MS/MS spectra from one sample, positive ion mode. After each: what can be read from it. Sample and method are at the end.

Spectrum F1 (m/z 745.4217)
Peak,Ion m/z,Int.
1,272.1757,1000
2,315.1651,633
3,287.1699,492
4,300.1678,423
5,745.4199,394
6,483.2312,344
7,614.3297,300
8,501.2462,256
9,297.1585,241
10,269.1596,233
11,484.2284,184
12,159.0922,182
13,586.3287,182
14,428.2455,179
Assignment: Ion C36H57N8O9+, likely [M+H]+ of C36H56N8O9; structure open. Class: Polypeptides. Confidence 0.92. Eluted at 4.4 min.
Annotated peaks: 159.0922 C10H11N2+; 272.1757 C16H22N3O+; 287.1699 C12H23N4O4+; 297.1585 C18H21N2O2+; 428.2455 C14H34N7O8+; 586.3287 C26H46N6O9+•; 745.4199 C36H57N8O9+ precursor

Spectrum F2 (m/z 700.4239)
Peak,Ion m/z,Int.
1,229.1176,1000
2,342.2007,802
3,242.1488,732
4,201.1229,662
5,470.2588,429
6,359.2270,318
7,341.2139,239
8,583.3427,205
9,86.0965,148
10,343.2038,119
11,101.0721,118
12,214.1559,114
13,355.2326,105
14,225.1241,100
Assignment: The ion is C32H58N7O10+. Class: Carboxylic acids and derivatives. Confidence 0.91. Eluted at 4.5 min.
Annotated peaks: 86.0965 C5H12N+; 201.1229 C9H17N2O3+; 229.1176 C10H17N2O4+; 242.1488 C11H20N3O3+; 341.2139 C11H29N6O6+; 342.2007 C16H28N3O5+; 470.2588 C21H36N5O7+; 583.3427 C27H47N6O8+

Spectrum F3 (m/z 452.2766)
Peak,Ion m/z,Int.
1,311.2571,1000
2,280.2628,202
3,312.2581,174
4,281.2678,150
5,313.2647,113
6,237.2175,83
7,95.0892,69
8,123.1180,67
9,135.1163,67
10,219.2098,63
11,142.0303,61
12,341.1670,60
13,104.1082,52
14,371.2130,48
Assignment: [M+H]+ of LPE 16:1, C21H42NO7P (rule-based lipid annotation). Eluted at 6.3 min.
Annotated peaks: 135.1163 C10H15+; 219.2098 C16H27+; 280.2628 C18H34NO+; 311.2571 C19H35O3+

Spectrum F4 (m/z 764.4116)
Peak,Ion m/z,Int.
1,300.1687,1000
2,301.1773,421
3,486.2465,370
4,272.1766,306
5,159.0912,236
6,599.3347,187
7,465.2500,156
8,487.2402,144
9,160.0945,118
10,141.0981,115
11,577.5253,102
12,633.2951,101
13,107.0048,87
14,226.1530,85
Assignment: Ion C43H54N7O6+, likely [M+H]+ of C43H53N7O6; structure open. Class: Polypeptides. Confidence 0.91. Eluted at 5.4 min.
Possible structures for C43H53N7O6 [M+H]+ (probability): CCC(C)C(NC(=O)C(N)Cc1c[nH]c2ccccc12)C(=O)NC(Cc1c[nH]c2ccccc12)C(=O)NC(CC(C)C)C(=O)NC(Cc1ccccc1)C(=O)O (in silico) (0.13); CCC(C)C(NC(=O)C(Cc1c[nH]c2ccccc12)NC(=O)C(CC(C)C)NC(=O)C(N)Cc1c[nH]c2ccccc12)C(=O)NC(Cc1ccccc1)C(=O)O (in silico) (0.04); CC(C)CC(NC(=O)C(N)Cc1c[nH]c2ccccc12)C(=O)NC(Cc1c[nH]c2ccccc12)C(=O)NC(CC(C)C)C(=O)NC(Cc1ccccc1)C(=O)O (in silico) (0.04); none of these (0.79)
Annotated peaks: 159.0912 C10H11N2+; 272.1766 C18H24O2+•; 300.1687 C15H20N6O+•; 301.1773 C15H21N6O+; 487.2402 C24H33N5O6+•

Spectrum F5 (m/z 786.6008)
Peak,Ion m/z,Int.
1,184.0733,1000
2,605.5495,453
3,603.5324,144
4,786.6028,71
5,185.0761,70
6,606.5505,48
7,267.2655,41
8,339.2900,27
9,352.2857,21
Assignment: Level 3: PC 36:2 | C44H84NO8P | [M+H]+. Eluted at 6.3 min.
Annotated peaks: 603.5324 C39H71O4+; 605.5495 C39H73O4+; 786.6028 C44H85NO8P+ precursor

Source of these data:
Organism: Homo sapiens
Instrument: maXis
Method: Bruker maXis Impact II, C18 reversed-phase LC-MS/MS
Material: sputum
Clinical group: cystic fibrosis
Extract: ethyl acetate and methanol
Data set: Longitudinal CF Sputum Samples
MassIVE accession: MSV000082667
